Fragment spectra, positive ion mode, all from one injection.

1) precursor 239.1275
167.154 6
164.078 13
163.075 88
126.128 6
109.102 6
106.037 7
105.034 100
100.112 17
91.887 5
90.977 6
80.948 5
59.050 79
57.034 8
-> C13H19O4+; most likely C13H18O4 as [M+H]+. No structure assigned. Elutes at 231 s.
Fragment ions: 163.075 C10H11O2+ (C3H8O2 lost); 109.102 C8H13+ (C5H6O4 lost); 105.034 C7H5O+ (C6H14O3 lost); 59.050 C3H7O+ (C10H12O3 lost); 57.034 C3H5O+ (C10H14O3 lost)
Chance of each structure for C13H18O4 [M+H]+: 1-(1-hydroxypropan-2-yloxy)propan-2-yl benzoate, CC(CO)OCC(C)OC(=O)c1ccccc1, p=0.05; 3-(3-hydroxypropoxy)propyl benzoate, O=C(OCCCOCCCO)c1ccccc1, p=0.04; 1-(2-hydroxypropoxy)propan-2-yl benzoate, CC(O)COCC(C)OC(=O)c1ccccc1, p=0.03; something else, p=0.88

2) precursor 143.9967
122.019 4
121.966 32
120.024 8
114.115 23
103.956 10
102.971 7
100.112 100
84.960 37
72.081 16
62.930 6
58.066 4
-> Not annotated. Elutes at 232 s.

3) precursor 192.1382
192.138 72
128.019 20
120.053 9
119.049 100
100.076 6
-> Composition C12H18NO+; not identified further. Elutes at 236 s.
Fragment ions: 192.138 precursor; 119.049 C8H7O+ (C4H11N lost); 100.076 C5H10NO+ (C7H8 lost)

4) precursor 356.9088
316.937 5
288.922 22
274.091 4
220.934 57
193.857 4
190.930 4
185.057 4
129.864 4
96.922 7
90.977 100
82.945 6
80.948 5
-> No confident match or formula. Elutes at 237 s.

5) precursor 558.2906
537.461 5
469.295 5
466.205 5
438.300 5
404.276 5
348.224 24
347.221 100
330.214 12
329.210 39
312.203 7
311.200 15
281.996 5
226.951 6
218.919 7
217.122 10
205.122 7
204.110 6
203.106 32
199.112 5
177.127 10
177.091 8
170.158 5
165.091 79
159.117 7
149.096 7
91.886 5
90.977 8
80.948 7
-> C27H44NO11+; most likely C27H40O11 as [M+NH4]+. No structure assigned. Elutes at 241 s.
Fragment ions: 347.221 C21H31O4+; 329.210 C21H29O3+; 217.122 C14H17O2+; 205.122 C13H17O2+; 203.106 C13H15O2+; 199.112 C14H15O+; 177.127 C12H17O+; 177.091 C11H13O2+; 165.091 C10H13O2+; 159.117 C12H15+; 149.096 C10H13O+

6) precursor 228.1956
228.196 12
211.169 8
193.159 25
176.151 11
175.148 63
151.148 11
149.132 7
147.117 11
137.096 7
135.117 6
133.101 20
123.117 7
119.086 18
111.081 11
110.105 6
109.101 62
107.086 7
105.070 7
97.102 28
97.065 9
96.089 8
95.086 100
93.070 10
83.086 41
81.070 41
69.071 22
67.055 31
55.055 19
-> Composition C13H26NO2+; not identified further. Elutes at 246 s.
Fragment ions: 228.196 precursor; 211.169 C13H23O2+ (NH3 lost); 193.159 C13H21O+ (H2O + NH3 lost); 175.148 C13H19+ (2 H2O + NH3 lost); 151.148 C11H19+ (C2H7NO2 lost); 149.132 C11H17+ (C2H9NO2 lost); 147.117 C11H15+ (C2H11NO2 lost); 135.117 C10H15+ (C3H11NO2 lost); 133.101 C10H13+ (C3H13NO2 lost); 123.117 C9H15+ (C4H11NO2 lost); 119.086 C9H11+ (C4H15NO2 lost); 111.081 C7H11O+ (C6H15NO lost); 109.101 C8H13+ (C5H13NO2 lost); 107.086 C8H11+ (C5H15NO2 lost); 105.070 C8H9+ (C5H17NO2 lost); 97.102 C7H13+ (C6H13NO2 lost); 97.065 C6H9O+ (C7H17NO lost); 95.086 C7H11+ (C6H15NO2 lost); 93.070 C7H9+ (C6H17NO2 lost); 83.086 C6H11+ (C7H15NO2 lost); 81.070 C6H9+ (C7H17NO2 lost); 69.071 C5H9+ (C8H17NO2 lost); 67.055 C5H7+ (C8H19NO2 lost); 55.055 C4H7+ (C9H19NO2 lost)

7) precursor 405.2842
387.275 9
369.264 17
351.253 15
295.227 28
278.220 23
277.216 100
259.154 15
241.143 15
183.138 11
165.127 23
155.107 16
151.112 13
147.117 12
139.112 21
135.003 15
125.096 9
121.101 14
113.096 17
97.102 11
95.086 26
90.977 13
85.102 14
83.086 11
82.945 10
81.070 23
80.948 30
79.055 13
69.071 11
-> C21H41O7+; most likely C21H40O7 as [M+H]+. No structure assigned. Elutes at 248 s.
Fragment ions: 387.275 C21H39O6+ (H2O lost); 369.264 C21H37O5+ (2 H2O lost); 351.253 C21H35O4+ (3 H2O lost); 295.227 C18H31O3+ (C3H10O4 lost); 277.216 C18H29O2+ (C3H12O5 lost); 259.154 C13H23O5+ (C8H18O2 lost); 183.138 C11H19O2+; 165.127 C11H17O+; 155.107 C9H15O2+; 151.112 C10H15O+; 147.117 C11H15+; 139.112 C9H15O+; 125.096 C8H13O+; 121.101 C9H13+; 113.096 C7H13O+; 97.102 C7H13+; 95.086 C7H11+; 85.102 C6H13+; 83.086 C6H11+; 81.070 C6H9+; 79.055 C6H7+; 69.071 C5H9+

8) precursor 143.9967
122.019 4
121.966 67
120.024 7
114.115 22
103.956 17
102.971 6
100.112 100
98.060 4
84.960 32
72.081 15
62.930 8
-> No confident match or formula. Elutes at 253 s.

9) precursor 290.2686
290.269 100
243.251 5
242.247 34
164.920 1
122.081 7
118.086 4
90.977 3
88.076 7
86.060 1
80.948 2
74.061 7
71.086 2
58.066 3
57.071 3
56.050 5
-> C16H36NO3+; most likely C16H35NO3 as [M+H]+. No structure assigned. Class: Organonitrogen compounds. Elutes at 262 s.
Fragment ions: 290.269 precursor; 242.247 C15H32NO+ (CH4O2 lost); 122.081 C4H12NO3+ (C12H24 lost); 118.086 C5H12NO2+ (C11H24O lost); 88.076 C4H10NO+; 86.060 C4H8NO+; 74.061 C3H8NO+; 71.086 C5H11+; 58.066 C3H8N+; 57.071 C4H9+; 56.050 C3H6N+
Chance of each structure for C16H35NO3 [M+H]+: N,N-bis(2-hydroxyethyl)dodecan-1-amine oxide, CCCCCCCCCCCC[N+]([O-])(CCO)CCO, p=0.49; something else, p=0.51

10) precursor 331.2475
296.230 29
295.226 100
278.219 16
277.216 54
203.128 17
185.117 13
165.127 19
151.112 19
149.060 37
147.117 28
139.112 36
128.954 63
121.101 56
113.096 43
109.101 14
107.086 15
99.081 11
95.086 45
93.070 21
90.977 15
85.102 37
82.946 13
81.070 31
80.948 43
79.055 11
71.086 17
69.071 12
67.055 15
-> C18H35O5+; most likely C18H34O5 as [M+H]+. No structure assigned. Elutes at 263 s.
Fragment ions: 295.226 C18H31O3+ (2 H2O lost); 277.216 C18H29O2+ (3 H2O lost); 203.128 C10H19O4+ (C8H16O lost); 185.117 C10H17O3+ (C8H18O2 lost); 165.127 C11H17O+ (C7H18O4 lost); 151.112 C10H15O+ (C8H20O4 lost); 149.060 C9H9O2+ (C9H26O3 lost); 147.117 C11H15+ (C7H20O5 lost); 139.112 C9H15O+ (C9H20O4 lost); 121.101 C9H13+; 113.096 C7H13O+; 109.101 C8H13+; 107.086 C8H11+; 99.081 C6H11O+; 95.086 C7H11+; 93.070 C7H9+; 85.102 C6H13+; 81.070 C6H9+; 79.055 C6H7+; 71.086 C5H11+; 69.071 C5H9+; 67.055 C5H7+

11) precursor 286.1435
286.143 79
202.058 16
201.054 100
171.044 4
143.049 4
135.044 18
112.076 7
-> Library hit: Piperine; C17H19NO3; [M+H]+; O=C(C=CC=Cc1ccc2c(c1)OCO2)N1CCCCC1. Elutes at 275 s.
Fragment ions: 286.143 precursor; 201.054 C12H9O3+ (piece *C(=O)C=CC=Cc1ccc2c(c1)OCO2); 171.044 C11H7O2+ (C6H13NO lost); 143.049 C10H7O+ (C7H13NO2 lost); 135.044 C8H7O2+ (C9H13NO lost); 112.076 C6H10NO+ (piece *C(=O)N1CCCCC1)

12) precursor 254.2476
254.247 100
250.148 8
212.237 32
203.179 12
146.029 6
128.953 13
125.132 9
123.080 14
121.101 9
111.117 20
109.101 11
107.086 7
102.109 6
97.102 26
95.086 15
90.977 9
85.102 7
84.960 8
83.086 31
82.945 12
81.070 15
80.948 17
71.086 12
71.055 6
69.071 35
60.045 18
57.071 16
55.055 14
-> Composition C16H32NO+; not identified further. Elutes at 289 s.
Fragment ions: 254.247 precursor; 212.237 C14H30N+ (C2H2O lost); 125.132 C9H17+ (C7H15NO lost); 123.080 C8H11O+ (C8H21N lost); 121.101 C9H13+ (C7H19NO lost); 111.117 C8H15+ (C8H17NO lost); 109.101 C8H13+ (C8H19NO lost); 107.086 C8H11+ (C8H21NO lost); 97.102 C7H13+ (C9H19NO lost); 95.086 C7H11+ (C9H21NO lost); 85.102 C6H13+ (C10H19NO lost); 83.086 C6H11+ (C10H21NO lost); 81.070 C6H9+ (C10H23NO lost); 71.086 C5H11+ (C11H21NO lost); 69.071 C5H9+ (C11H23NO lost); 60.045 C2H6NO+ (C14H26 lost); 57.071 C4H9+ (C12H23NO lost); 55.055 C4H7+ (C12H25NO lost)
Chance of each structure: N-[(Z)-tetradec-9-enyl]acetamide, CCCCC=CCCCCCCCCNC(C)=O as [M+H]+, p=0.12; N-(3-hydroxytetradecan-2-yl)acetamide, CCCCCCCCCCCC(O)C(C)NC(C)=O as [M+H-H2O]+, p=0.07; something else, p=0.81

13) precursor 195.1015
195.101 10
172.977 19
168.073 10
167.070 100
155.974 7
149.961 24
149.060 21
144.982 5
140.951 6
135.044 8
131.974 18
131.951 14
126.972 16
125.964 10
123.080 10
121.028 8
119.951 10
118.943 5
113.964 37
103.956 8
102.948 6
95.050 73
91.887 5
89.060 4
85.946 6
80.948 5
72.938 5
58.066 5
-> C11H15O3+; most likely C11H14O3 as [M+H]+. No structure assigned. Elutes at 290 s.
Fragment ions: 195.101 precursor; 167.070 C9H11O3+ (C2H4 lost); 149.060 C9H9O2+ (C2H6O lost); 135.044 C8H7O2+ (C3H8O lost); 123.080 C8H11O+ (C3H4O2 lost); 121.028 C7H5O2+ (C4H10O lost); 95.050 C6H7O+ (C5H8O2 lost)
Chance of each structure for C11H14O3 [M+H]+: Ethyl 4-ethoxybenzoate, CCOC(=O)c1ccc(OCC)cc1, p=0.46; something else, p=0.54

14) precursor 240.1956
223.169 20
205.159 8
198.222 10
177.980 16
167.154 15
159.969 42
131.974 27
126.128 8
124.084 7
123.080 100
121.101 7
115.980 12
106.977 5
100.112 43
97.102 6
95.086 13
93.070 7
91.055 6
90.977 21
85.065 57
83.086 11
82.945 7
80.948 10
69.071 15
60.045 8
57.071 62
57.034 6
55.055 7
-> Composition C14H26NO2+; not identified further. Elutes at 297 s.
Fragment ions: 223.169 C14H23O2+ (NH3 lost); 205.159 C14H21O+ (H2O + NH3 lost); 123.080 C8H11O+ (C6H15NO lost); 121.101 C9H13+ (C5H13NO2 lost); 97.102 C7H13+ (C7H13NO2 lost); 95.086 C7H11+ (C7H15NO2 lost); 93.070 C7H9+ (C7H17NO2 lost); 91.055 C7H7+ (C7H19NO2 lost); 85.065 C5H9O+ (C9H17NO lost); 83.086 C6H11+ (C8H15NO2 lost); 69.071 C5H9+ (C9H17NO2 lost); 57.071 C4H9+ (C10H17NO2 lost); 57.034 C3H5O+ (C11H21NO lost); 55.055 C4H7+ (C10H19NO2 lost)

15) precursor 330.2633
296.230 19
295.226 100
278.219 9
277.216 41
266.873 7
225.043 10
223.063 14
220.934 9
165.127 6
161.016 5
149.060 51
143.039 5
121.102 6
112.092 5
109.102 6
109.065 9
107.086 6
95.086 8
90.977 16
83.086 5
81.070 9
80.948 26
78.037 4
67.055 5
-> C18H36NO4+; most likely C18H32O4 as [M+NH4]+. No structure assigned. Elutes at 301 s.
Fragment ions: 295.226 C18H31O3+ (H2O + NH3 lost); 277.216 C18H29O2+ (2 H2O + NH3 lost); 165.127 C11H17O+ (C7H19NO3 lost); 149.060 C9H9O2+ (C9H27NO2 lost); 121.102 C9H13+; 109.102 C8H13+; 109.065 C7H9O+; 107.086 C8H11+; 95.086 C7H11+; 83.086 C6H11+; 81.070 C6H9+; 67.055 C5H7+

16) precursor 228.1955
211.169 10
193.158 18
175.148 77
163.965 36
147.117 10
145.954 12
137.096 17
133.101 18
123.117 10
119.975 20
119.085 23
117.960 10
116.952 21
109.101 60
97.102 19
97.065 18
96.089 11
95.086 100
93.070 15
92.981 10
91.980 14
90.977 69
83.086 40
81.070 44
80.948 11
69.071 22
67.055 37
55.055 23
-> Composition C13H26NO2+; not identified further. Elutes at 304 s.
Fragment ions: 211.169 C13H23O2+ (NH3 lost); 193.158 C13H21O+ (H2O + NH3 lost); 175.148 C13H19+ (2 H2O + NH3 lost); 147.117 C11H15+ (C2H11NO2 lost); 133.101 C10H13+ (C3H13NO2 lost); 123.117 C9H15+ (C4H11NO2 lost); 119.085 C9H11+ (C4H15NO2 lost); 109.101 C8H13+ (C5H13NO2 lost); 97.102 C7H13+ (C6H13NO2 lost); 97.065 C6H9O+ (C7H17NO lost); 95.086 C7H11+ (C6H15NO2 lost); 93.070 C7H9+ (C6H17NO2 lost); 83.086 C6H11+ (C7H15NO2 lost); 81.070 C6H9+ (C7H17NO2 lost); 69.071 C5H9+ (C8H17NO2 lost); 67.055 C5H7+ (C8H19NO2 lost); 55.055 C4H7+ (C9H19NO2 lost)

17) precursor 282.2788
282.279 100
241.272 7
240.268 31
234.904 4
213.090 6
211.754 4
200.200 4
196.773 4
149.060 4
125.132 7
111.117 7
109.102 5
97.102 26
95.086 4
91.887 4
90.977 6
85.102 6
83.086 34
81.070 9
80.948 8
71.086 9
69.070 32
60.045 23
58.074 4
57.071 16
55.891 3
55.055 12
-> Composition C18H36NO+; not identified further. Elutes at 307 s.
Fragment ions: 282.279 precursor; 240.268 C16H34N+ (C2H2O lost); 200.200 C12H26NO+ (C6H10 lost); 125.132 C9H17+ (C9H19NO lost); 111.117 C8H15+ (C10H21NO lost); 109.102 C8H13+ (C10H23NO lost); 97.102 C7H13+ (C11H23NO lost); 95.086 C7H11+ (C11H25NO lost); 85.102 C6H13+ (C12H23NO lost); 83.086 C6H11+ (C12H25NO lost); 81.070 C6H9+; 71.086 C5H11+; 69.070 C5H9+; 60.045 C2H6NO+; 57.071 C4H9+; 55.055 C4H7+
Chance of each structure: N-[(E)-hexadec-2-enyl]acetamide, CCCCCCCCCCCCCC=CCNC(C)=O as [M+H]+, p=0.44; N-[(2S,3R)-3-hydroxyhexadecan-2-yl]acetamide, CCCCCCCCCCCCCC(O)C(C)NC(C)=O as [M+H-H2O]+, p=0.08; something else, p=0.48

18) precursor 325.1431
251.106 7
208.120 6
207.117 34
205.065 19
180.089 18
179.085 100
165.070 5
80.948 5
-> C20H21O4+; most likely C20H20O4 as [M+H]+. No structure assigned. Elutes at 322 s.
Fragment ions: 251.106 C17H15O2+ (C3H6O2 lost); 207.117 C16H15+ (C4H6O4 lost); 205.065 C15H9O+ (C5H12O3 lost); 179.085 C14H11+ (C6H10O4 lost); 165.070 C13H9+ (C7H12O4 lost)
Chance of each structure for C20H20O4 [M+H]+: ethyl 9-(2-ethoxy-2-oxoethyl)fluorene-9-carboxylate, CCOC(=O)CC1(C(=O)OCC)c2ccccc2-c2ccccc21, p=0.30; CCOC(=O)C1(C(=O)OCC)Cc2ccccc2-c2ccccc21 (in silico), p=0.08; diethyl 2-(9H-fluoren-9-yl)propanedioate, CCOC(=O)C(C(=O)OCC)C1c2ccccc2-c2ccccc21, p=0.07; something else, p=0.55

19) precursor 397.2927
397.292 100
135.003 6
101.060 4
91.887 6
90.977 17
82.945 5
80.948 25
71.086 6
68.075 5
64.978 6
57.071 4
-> No confident match or formula. Elutes at 325 s.

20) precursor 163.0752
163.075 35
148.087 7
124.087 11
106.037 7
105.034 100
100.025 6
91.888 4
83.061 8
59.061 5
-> Composition C10H11O2+; not identified further. Elutes at 332 s.
Fragment ions: 163.075 precursor; 105.034 C7H5O+ (C3H6O lost)
Chance of each structure: Benzoylacetone, CC(=O)CC(=O)c1ccccc1 as [M+H]+, p=0.41; Allyl benzoate, C=CCOC(=O)c1ccccc1 as [M+H]+, p=0.06; 3-hydroxypropyl benzoate, O=C(OCCCO)c1ccccc1 as [M+H-H2O]+, p=0.03; something else, p=0.50

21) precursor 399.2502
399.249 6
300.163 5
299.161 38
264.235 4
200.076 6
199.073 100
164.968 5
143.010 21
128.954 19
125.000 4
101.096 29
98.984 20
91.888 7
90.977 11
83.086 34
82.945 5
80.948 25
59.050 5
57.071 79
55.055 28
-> [M+H]+ of C18H39O7P: Tri(butoxyethyl)phosphate, CCCCOCCOP(=O)(OCCOCCCC)OCCOCCCC. Elutes at 334 s.
Fragment ions: 399.249 precursor; 299.161 C12H28O6P+ (piece *OP(=O)(OCCOCCCC)OCCOCCCC); 199.073 C6H16O5P+; 143.010 C2H8O5P+; 125.000 C2H6O4P+; 101.096 C6H13O+ (piece *CCOCCCC); 98.984 H4O4P+; 83.086 C6H11+; 59.050 C3H7O+; 57.071 C4H9+ (piece *CCCC); 55.055 C4H7+
Chance of each structure for C18H39O7P [M+H]+: Tri(butoxyethyl)phosphate, CCCCOCCOP(=O)(OCCOCCCC)OCCOCCCC, p=0.95; something else, p=0.05

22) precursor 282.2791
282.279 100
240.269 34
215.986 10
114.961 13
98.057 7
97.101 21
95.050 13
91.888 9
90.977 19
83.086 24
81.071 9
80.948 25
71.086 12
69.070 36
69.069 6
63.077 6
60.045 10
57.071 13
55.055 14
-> Composition C18H36NO+; not identified further. Elutes at 338 s.
Fragment ions: 282.279 precursor; 240.269 C16H34N+ (C2H2O lost); 97.101 C7H13+ (C11H23NO lost); 95.050 C6H7O+ (C12H29N lost); 83.086 C6H11+ (C12H25NO lost); 81.071 C6H9+; 71.086 C5H11+; 69.070 C5H9+; 60.045 C2H6NO+; 57.071 C4H9+; 55.055 C4H7+
Chance of each structure: CCCCCCC=CCCCCCCCCNC(C)=O as [M+H]+ (in silico), p=0.08; N-[(2S,3R)-3-hydroxyhexadecan-2-yl]acetamide, CCCCCCCCCCCCCC(O)C(C)NC(C)=O as [M+H-H2O]+, p=0.04; something else, p=0.88

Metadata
Organism or sample type: Homo sapiens
Instrument: Q Exactive
Material: blood plasma
Data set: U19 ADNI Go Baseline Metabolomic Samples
